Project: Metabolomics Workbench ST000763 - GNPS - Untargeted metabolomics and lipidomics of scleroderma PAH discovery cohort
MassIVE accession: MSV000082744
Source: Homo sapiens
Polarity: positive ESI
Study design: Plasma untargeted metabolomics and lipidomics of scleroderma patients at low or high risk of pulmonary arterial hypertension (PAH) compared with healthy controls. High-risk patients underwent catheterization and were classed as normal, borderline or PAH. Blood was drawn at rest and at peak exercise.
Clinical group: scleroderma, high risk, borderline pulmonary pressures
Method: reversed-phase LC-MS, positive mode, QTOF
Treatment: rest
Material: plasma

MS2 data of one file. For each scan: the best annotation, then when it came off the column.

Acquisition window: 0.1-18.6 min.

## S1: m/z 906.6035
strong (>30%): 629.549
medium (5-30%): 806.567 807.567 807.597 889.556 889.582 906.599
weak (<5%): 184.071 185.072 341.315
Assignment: Fragments are those of a phosphatidylinositol. Mass fits PI 38:3, C47H85O13P, as [M+NH4]+. Elutes at 6.2 min.
Peak assignments: 629.549: C41H73O4+ | 807.597: C47H83O10+ (H6NO3P lost) | 889.582: C47H86O13P+ (NH3 lost) | 906.599: C47H89NO13P+ precursor

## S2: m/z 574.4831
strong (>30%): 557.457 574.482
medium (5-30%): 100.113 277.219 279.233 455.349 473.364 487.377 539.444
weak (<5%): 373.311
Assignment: The ion is C36H64NO4+. (p = 0.99). Elutes at 3.5 min.
Peak assignments: 279.233: C18H31O2+ | 373.311: C25H41O2+ | 473.364: C30H49O4+ (C6H15N lost) | 487.377: C31H51O4+ (C5H13N lost) | 539.444: C36H59O3+ (H2O + NH3 lost) | 557.457: C36H61O4+ (NH3 lost) | 574.482: C36H64NO4+ precursor

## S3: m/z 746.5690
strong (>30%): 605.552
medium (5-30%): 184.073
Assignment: The ion is C41H81NO8P+. Likely class: Glycerophospholipids. (p = 1.00). Elutes at 7.4 min.
Peak assignments: 184.073: C5H15NO4P+ | 605.552: C39H73O4+ (C2H8NO4P lost)

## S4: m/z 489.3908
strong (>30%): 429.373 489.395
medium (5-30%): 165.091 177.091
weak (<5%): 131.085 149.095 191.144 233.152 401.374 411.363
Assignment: The ion is C31H53O4+. (p = 0.98). Elutes at 5.7 min.
Peak assignments: 131.085: C10H11+ | 149.095: C10H13O+ | 165.091: C10H13O2+ | 177.091: C11H13O2+ | 191.144: C13H19O+ | 233.152: C15H21O2+ | 411.363: C29H47O+ (C2H6O3 lost) | 429.373: C29H49O2+ (C2H4O2 lost) | 489.395: C31H53O4+ precursor

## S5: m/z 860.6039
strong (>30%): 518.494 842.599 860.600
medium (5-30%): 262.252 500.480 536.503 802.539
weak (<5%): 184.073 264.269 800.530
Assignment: C46H85NO13, [M+H]+: Hex2Cer 34:2;O2 or an isomer (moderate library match). Only the total of carbons and double bonds is known. Class: dihexosylceramide. Elutes at 5.3 min.
Peak assignments: 262.252: C18H32N+ | 264.269: C18H34N+ | 518.494: C34H64NO2+ | 536.503: C34H66NO3+ | 842.599: C46H84NO12+ (H2O lost)

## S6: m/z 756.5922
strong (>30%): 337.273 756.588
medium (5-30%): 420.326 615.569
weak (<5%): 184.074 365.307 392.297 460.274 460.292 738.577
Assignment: The ion is C43H83NO7P+. Likely class: Glycerophospholipids. (p = 1.00). Elutes at 7.9 min.
Peak assignments: 184.074: C5H15NO4P+ | 337.273: C21H37O3+ | 392.297: C27H38NO+ | 420.326: C22H47NO4P+ | 615.569: C41H75O3+ (C2H8NO4P lost) | 738.577: C43H81NO6P+ (H2O lost) | 756.588: C43H83NO7P+ precursor

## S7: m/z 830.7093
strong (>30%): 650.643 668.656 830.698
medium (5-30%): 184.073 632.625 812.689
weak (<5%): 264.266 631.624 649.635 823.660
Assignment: C48H96NO9+; most likely C48H95NO9 as [M+H]+. No structure assigned. Likely class: Sphingolipids. (p = 0.93). Elutes at 8.1 min.
Peak assignments: 184.073: C9H12O4+• | 632.625: C46H80+• | 650.643: C42H84NO3+ (C6H12O6 lost) | 668.656: C42H86NO4+ (C6H10O5 lost)

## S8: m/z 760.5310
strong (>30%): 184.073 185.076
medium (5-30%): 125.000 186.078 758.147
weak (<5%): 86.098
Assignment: Lipid: PC O-36:8 (C44H74NO7P, [M+H]+). Elutes at 6.2 min.
Peak assignments: 125.000: C2H6O4P+ | 184.073: C5H15NO4P+

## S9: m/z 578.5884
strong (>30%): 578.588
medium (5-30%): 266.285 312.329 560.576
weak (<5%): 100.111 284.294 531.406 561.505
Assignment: The ion is C38H76NO2+. (p = 1.00). Elutes at 8.1 min.
Peak assignments: 266.285: C18H36N+ | 284.294: C18H38NO+ | 312.329: C20H42NO+ | 560.576: C38H74NO+ (H2O lost) | 578.588: C38H76NO2+ precursor

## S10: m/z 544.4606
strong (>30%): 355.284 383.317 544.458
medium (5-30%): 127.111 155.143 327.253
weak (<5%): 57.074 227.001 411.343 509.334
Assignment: C31H62NO6+; most likely C31H58O6 as [M+NH4]+. No structure assigned. Likely class: Glycerolipids. (p = 0.99). Elutes at 6.6 min.
Peak assignments: 127.111: C8H15O+ | 155.143: C10H19O+ | 327.253: C19H35O4+ | 355.284: C21H39O4+ (C10H23NO2 lost) | 383.317: C23H43O4+ (C8H19NO2 lost) | 544.458: C31H62NO6+ precursor

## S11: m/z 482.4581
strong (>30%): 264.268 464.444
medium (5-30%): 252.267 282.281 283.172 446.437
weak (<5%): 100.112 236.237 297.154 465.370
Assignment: Level 3: Cer 18:1;O2/12:0 | C30H59NO3 | [M+H]+. Double-bond positions are not determined. Elutes at 5.5 min.
Peak assignments: 252.267: C17H34N+ | 264.268: C18H34N+ | 282.281: C18H36NO+ | 446.437: C30H56NO+ (2 H2O lost) | 464.444: C30H58NO2+ (H2O lost)

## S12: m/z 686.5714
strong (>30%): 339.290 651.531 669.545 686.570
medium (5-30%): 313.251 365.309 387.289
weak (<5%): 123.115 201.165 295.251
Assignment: C43H76NO5+; most likely C43H72O5 as [M+NH4]+. No structure assigned. Likely class: Glycerolipids. (p = 0.98). Elutes at 7.7 min.
Peak assignments: 201.165: C15H21+ | 313.251: C22H33O+ | 339.290: C21H39O3+ | 365.309: C26H39N+• | 387.289: C25H39O3+ | 651.531: C43H71O4+ (H2O + NH3 lost) | 669.545: C43H73O5+ (NH3 lost) | 686.570: C43H76NO5+ precursor

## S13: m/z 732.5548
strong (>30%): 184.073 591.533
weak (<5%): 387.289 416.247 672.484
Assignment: The ion is C40H79NO8P+. Likely class: Glycerophospholipids. (p = 1.00). Elutes at 7.1 min.
Peak assignments: 184.073: C5H15NO4P+ | 591.533: C38H71O4+ (C2H8NO4P lost)

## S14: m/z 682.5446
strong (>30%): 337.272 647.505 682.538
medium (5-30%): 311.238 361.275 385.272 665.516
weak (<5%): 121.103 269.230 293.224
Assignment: Ion formula probably C43H72NO5+. Elutes at 7.1 min.
Peak assignments: 311.238: C22H31O+ | 337.272: C21H37O3+ | 361.275: C23H37O3+ | 385.272: C25H37O3+ | 647.505: C43H67O4+ (H2O + NH3 lost) | 665.516: C43H69O5+ (NH3 lost) | 682.538: C43H72NO5+ precursor

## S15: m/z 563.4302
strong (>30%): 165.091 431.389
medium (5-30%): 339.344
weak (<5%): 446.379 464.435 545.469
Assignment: C34H59O6+; most likely C34H58O6 as [M+H]+. No structure assigned. Likely class: Prenol lipids. (p = 0.91). Elutes at 5.4 min.
Peak assignments: 165.091: C10H13O2+ | 431.389: C29H51O2+ (C5H8O4 lost)
Chance of each structure for C34H58O6 [M+H]+: Cc1c(C)c2c(c(C)c1OC1OCC(O)C(O)C1O)CCC(C)(CCCC(C)CCCC(C)CCCC(C)C)O2 0.36 | Cc1c(C)c2c(c(C)c1OC1OC(CO)C(O)C1O)CCC(C)(CCCC(C)CCCC(C)CCCC(C)C)O2 0.07 | Cc1c(C)c2c(c(C)c1OC(=O)OCC(C)(O)CO)CCC(C)(CCCC(C)CCCC(C)CCCC(C)C)O2 0.07 | Cc1c(C)c2c(c(C)c1OC(=O)OCC(O)C(C)O)CCC(C)(CCCC(C)CCCC(C)CCCC(C)C)O2 0.06 | Cc1c(C)c2c(c(C)c1OC(=O)OCCC(O)CO)CCC(C)(CCCC(C)CCCC(C)CCCC(C)C)O2 0.03 | none of these 0.41

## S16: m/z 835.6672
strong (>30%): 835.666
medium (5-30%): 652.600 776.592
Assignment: [M+Na]+ of SM 42:2;O2, C47H93N2O6P. (p = 0.95). Elutes at 7.7 min.
Peak assignments: 776.592: C44H84NNaO6P+ (C3H9N lost) | 835.666: C47H93N2NaO6P+ precursor

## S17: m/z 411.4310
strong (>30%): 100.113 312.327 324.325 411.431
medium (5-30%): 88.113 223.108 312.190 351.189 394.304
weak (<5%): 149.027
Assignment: The ion is C26H55N2O+. (p = 0.94). Elutes at 4.4 min.
Peak assignments: 88.113: C5H14N+ | 100.113: C6H14N+ | 312.327: C20H42NO+ (C6H13N lost) | 324.325: C21H42NO+ (C5H13N lost) | 411.431: C26H55N2O+ precursor

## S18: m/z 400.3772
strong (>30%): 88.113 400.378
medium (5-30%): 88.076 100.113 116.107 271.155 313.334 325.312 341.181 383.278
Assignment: C24H50NO3+; most likely C24H49NO3 as [M+H]+. No structure assigned. Likely class: Fatty Acyls. (p = 0.92). Elutes at 4.3 min.
Peak assignments: 88.076: C4H10NO+ | 88.113: C5H14N+ | 100.113: C6H14N+ | 116.107: C6H14NO+ | 325.312: C21H41O2+ (C3H9NO lost) | 400.378: C24H50NO3+ precursor
Chance of each structure for C24H49NO3 [M+H]+: N,N-bis(3-hydroxypropyl)octadecanamide, CCCCCCCCCCCCCCCCCC(=O)N(CCCO)CCCO 0.10 | N,N-bis(2-hydroxypropyl)octadecanamide, CCCCCCCCCCCCCCCCCC(=O)N(CC(C)O)CC(C)O 0.04 | none of these 0.86

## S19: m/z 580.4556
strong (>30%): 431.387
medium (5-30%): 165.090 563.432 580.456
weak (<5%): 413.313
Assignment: C34H62NO6+; most likely C34H58O6 as [M+NH4]+. No structure assigned. Likely class: Prenol lipids. (p = 0.98). Elutes at 5.4 min.
Peak assignments: 165.090: C10H13O2+ | 431.387: C29H51O2+ (C5H11NO4 lost) | 563.432: C34H59O6+ (NH3 lost) | 580.456: C34H62NO6+ precursor
Chance of each structure for C34H58O6 [M+NH4]+: Cc1c(C)c2c(c(C)c1OC1OCC(O)C(O)C1O)CCC(C)(CCCC(C)CCCC(C)CCCC(C)C)O2 0.46 | Cc1c(C)c2c(c(C)c1OC1OC(CO)C(O)C1O)CCC(C)(CCCC(C)CCCC(C)CCCC(C)C)O2 0.08 | Cc1c(C)c2c(c(C)c1OC(=O)OCCC(O)CO)CCC(C)(CCCC(C)CCCC(C)CCCC(C)C)O2 0.03 | none of these 0.43

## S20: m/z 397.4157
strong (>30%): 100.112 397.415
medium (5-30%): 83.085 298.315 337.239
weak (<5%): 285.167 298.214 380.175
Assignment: The ion is C25H53N2O+. (p = 0.94). Elutes at 3.6 min.
Peak assignments: 83.085: C6H11+ | 100.112: C6H14N+ | 397.415: C25H53N2O+ precursor
Chance of each structure for C25H52N2O [M+H]+: CCCCCCCCCCCCCCCCCCC(=O)NCCCCCCN (in silico) 0.14 | none of these 0.86

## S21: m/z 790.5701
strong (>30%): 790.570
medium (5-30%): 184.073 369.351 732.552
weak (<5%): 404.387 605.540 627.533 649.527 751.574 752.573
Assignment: Level 3: PC O-38:7 | C46H80NO7P | [M+H]+. Elutes at 6.0 min.
Peak assignments: 184.073: C5H15NO4P+ | 369.351: C27H45+ | 404.387: C27H50NO+ | 627.533: C41H71O4+ (C5H10NO3P lost) | 790.570: C46H81NO7P+ precursor

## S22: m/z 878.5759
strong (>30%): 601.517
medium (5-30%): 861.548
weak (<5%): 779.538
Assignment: C45H85NO13P+; most likely C45H81O13P as [M+NH4]+. No structure assigned. Likely class: Glycerophospholipids. (p = 0.95). Elutes at 5.4 min.
Peak assignments: 601.517: C39H69O4+ | 861.548: C45H82O13P+ (NH3 lost)

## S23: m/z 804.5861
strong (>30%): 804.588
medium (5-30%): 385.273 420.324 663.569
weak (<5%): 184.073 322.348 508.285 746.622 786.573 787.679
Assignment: The ion is C47H83NO7P+. Likely class: Glycerophospholipids. (p = 0.95). Elutes at 7.7 min.
Peak assignments: 184.073: C5H15NO4P+ | 322.348: C22H44N+ | 508.285: C27H43NO6P+ | 804.588: C47H83NO7P+ precursor

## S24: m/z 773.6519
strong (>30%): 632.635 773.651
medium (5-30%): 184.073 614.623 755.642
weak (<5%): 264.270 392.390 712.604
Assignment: The ion is C44H90N2O6P+. Likely class: Organic phosphoric acids and derivatives. (p = 1.00). Elutes at 8.3 min.
Peak assignments: 184.073: C5H15NO4P+ | 264.270: C18H34N+ | 614.623: C42H80NO+ (C2H10NO5P lost) | 632.635: C42H82NO2+ (C2H8NO4P lost) | 712.604: C42H83NO5P+ (C2H7NO lost) | 755.642: C44H88N2O5P+ (H2O lost) | 773.651: C44H90N2O6P+ precursor

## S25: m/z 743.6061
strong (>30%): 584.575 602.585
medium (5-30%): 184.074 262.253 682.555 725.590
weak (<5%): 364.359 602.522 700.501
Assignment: The ion is C42H84N2O6P+. Likely class: Organic phosphoric acids and derivatives. (p = 0.99). Elutes at 7.3 min.
Peak assignments: 184.074: C5H15NO4P+ | 262.253: C18H32N+ | 584.575: C40H74NO+ (C2H10NO5P lost) | 602.585: C40H76NO2+ (C2H8NO4P lost) | 682.555: C40H77NO5P+ (C2H7NO lost)

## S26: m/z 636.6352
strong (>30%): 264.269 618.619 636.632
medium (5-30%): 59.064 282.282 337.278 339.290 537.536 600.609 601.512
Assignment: C41H82NO3+; most likely C41H81NO3 as [M+H]+. No structure assigned. Likely class: Sphingolipids. (p = 0.96). Elutes at 8.1 min.
Peak assignments: 264.269: C18H34N+ | 339.290: C21H39O3+ | 600.609: C41H78NO+ (2 H2O lost) | 618.619: C41H80NO2+ (H2O lost) | 636.632: C41H82NO3+ precursor

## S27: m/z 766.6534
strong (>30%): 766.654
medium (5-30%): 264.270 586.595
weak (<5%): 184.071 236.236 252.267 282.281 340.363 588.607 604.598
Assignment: The ion is C46H88NO7+. (p = 0.96). Elutes at 7.9 min.
Peak assignments: 236.236: C16H30N+ | 252.267: C17H34N+ | 264.270: C18H34N+ | 282.281: C18H36NO+ | 586.595: C40H76NO+ (C6H12O6 lost) | 588.607: C40H78NO+ (C6H10O6 lost) | 604.598: C44H76+• | 766.654: C46H88NO7+ precursor

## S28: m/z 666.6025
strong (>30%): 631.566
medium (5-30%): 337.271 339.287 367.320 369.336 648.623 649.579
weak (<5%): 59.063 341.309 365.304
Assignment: C41H80NO5+; most likely C41H76O5 as [M+NH4]+. No structure assigned. Likely class: Glycerolipids. (p = 0.97). Elutes at 8.5 min.
Peak assignments: 367.320: C23H43O3+ | 369.336: C23H45O3+ | 631.566: C41H75O4+ (H2O + NH3 lost) | 649.579: C41H77O5+ (NH3 lost)

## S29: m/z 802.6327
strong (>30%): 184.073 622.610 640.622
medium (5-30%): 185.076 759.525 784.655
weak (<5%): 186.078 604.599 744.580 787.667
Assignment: Fragments are those of a phosphatidylcholine. Mass fits PC 37:1, C45H88NO8P, as [M+H]+. Sum composition; the individual chains are not resolved. Elutes at 7.6 min.
Peak assignments: 184.073: C5H15NO4P+ | 622.610: C40H80NO3+ (C5H9O5P lost) | 640.622: C40H82NO4+ (C5H7O4P lost)

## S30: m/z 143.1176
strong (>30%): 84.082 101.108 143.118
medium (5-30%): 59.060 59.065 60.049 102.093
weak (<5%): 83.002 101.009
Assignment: The ion is C7H15N2O+. (p = 0.97). Elutes at 4.9 min.
Peak assignments: 59.060: C2H7N2+ (C5H8O lost) | 84.082: C5H10N+ (C2H5NO lost) | 101.108: C5H13N2+ (C2H2O lost) | 102.093: C5H12NO+ (C2H3N lost) | 143.118: C7H15N2O+ precursor

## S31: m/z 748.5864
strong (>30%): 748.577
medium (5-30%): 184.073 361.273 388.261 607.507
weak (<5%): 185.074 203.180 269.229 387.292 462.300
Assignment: Lipid: PC 33:0 (C41H82NO8P, [M+H]+). Elutes at 6.2 min.
Peak assignments: 184.073: C5H15NO4P+ | 361.273: C23H37O3+ | 388.261: C20H39NO4P+ | 607.507: C34H72O6P+ (C7H11NO2 lost)

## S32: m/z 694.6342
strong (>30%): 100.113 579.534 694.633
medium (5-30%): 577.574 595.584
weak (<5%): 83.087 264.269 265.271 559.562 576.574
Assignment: Ion formula probably C43H84NO5+. (p = 0.70). Elutes at 7.9 min.
Peak assignments: 100.113: C6H14N+ | 577.574: C42H73+ (CH11NO5 lost) | 579.534: C37H71O4+ (C6H13NO lost) | 595.584: C42H75O+ (CH9NO4 lost) | 694.633: C43H84NO5+ precursor

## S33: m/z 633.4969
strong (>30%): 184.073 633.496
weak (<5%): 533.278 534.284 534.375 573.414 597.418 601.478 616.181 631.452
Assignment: Fragments are those of a sphingomyelin. Mass fits SM 29:1;O2, C34H69N2O6P, as [M+H]+. Elutes at 3.9 min.
Peak assignments: 184.073: C5H15NO4P+ | 633.496: C34H70N2O6P+ precursor

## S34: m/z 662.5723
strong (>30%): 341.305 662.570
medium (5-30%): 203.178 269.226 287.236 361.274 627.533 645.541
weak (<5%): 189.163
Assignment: DG 18:0_20:4, C41H72O5, [M+NH4]+; diacylglycerol by its class-specific fragments. Double-bond positions are not determined. Elutes at 8.0 min.
Peak assignments: 269.226: C20H29+ | 287.236: C20H31O+ | 341.305: C21H41O3+ | 361.274: C23H37O3+ | 627.533: C41H71O4+ (H2O + NH3 lost) | 662.570: C41H76NO5+ precursor

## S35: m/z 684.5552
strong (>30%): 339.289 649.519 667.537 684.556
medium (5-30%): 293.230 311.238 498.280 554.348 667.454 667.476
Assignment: C43H74NO5+; most likely C43H70O5 as [M+NH4]+. No structure assigned. Likely class: Glycerolipids. (p = 0.95). Elutes at 7.5 min.
Peak assignments: 311.238: C22H31O+ | 339.289: C21H39O3+ | 649.519: C43H69O4+ (H2O + NH3 lost) | 684.556: C43H74NO5+ precursor

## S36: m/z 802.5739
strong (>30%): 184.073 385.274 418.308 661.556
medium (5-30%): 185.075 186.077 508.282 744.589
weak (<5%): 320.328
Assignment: The ion is C47H81NO7P+. Likely class: Glycerophospholipids. (p = 0.99). Elutes at 7.2 min.
Peak assignments: 184.073: C5H15NO4P+ | 508.282: C27H43NO6P+ | 661.556: C45H73O3+ (C2H8NO4P lost)
